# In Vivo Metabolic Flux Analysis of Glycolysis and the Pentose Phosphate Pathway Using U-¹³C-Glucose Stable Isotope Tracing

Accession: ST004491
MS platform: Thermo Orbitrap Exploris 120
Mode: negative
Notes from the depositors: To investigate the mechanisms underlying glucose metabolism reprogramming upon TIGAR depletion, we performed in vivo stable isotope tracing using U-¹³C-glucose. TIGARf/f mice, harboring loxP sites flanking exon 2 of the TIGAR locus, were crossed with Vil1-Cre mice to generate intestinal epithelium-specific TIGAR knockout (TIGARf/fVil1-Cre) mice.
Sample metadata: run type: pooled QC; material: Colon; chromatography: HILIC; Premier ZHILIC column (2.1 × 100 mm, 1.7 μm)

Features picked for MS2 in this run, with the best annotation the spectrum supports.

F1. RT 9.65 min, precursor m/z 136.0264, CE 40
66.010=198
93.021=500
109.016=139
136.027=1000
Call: C4H2N5O-; most likely C4H3N5O as [M-H]-. No structure assigned. Estimated probability 1.00.

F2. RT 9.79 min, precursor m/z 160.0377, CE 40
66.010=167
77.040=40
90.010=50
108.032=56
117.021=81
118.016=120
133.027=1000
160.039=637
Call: C5H2N7-; most likely C5H3N7 as [M-H]-. No structure assigned. Estimated probability 0.98.
Ranked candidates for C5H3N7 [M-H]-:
N#CNc1nc(N)nc(C#N)n1 (in silico), p=0.13
[4-(cyanoamino)-1,3,5-triazin-2-yl]cyanamide, N#CNc1ncnc(NC#N)n1, p=0.06
N#Cc1nnc2ncnn2c1N, p=0.04
N#Cc1nc(-n2cnnc2)n[nH]1 (in silico), p=0.03
other, p=0.74

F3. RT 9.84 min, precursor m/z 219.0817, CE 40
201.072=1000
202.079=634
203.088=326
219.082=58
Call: Ion formula C16H11O-; adduct and structure open. Estimated probability 0.99.

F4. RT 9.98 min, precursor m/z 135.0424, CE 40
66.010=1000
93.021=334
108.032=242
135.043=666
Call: C4H3N6-; most likely C4H4N6 as [M-H]-. No structure assigned. Estimated probability 0.99.
Ranked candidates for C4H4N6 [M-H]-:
[1,2,4]triazolo[1,5-a][1,3,5]triazin-7-amine, Nc1ncnc2ncnn12, p=0.08
4,6-diamino-1,3,5-triazine-2-carbonitrile, N#Cc1nc(N)nc(N)n1, p=0.04
other, p=0.88

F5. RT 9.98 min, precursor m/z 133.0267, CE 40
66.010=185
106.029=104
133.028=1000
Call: Ion formula C4HN6-; adduct and structure open. Possibly formed in the source. Estimated probability 0.94.

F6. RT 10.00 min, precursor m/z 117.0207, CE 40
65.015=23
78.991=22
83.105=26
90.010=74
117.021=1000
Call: Ion formula C5HN4-; adduct and structure open. Estimated probability 0.99.
Assigned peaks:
90.010 C4N3- (loss of HCN)
117.021 C5HN4- (precursor)
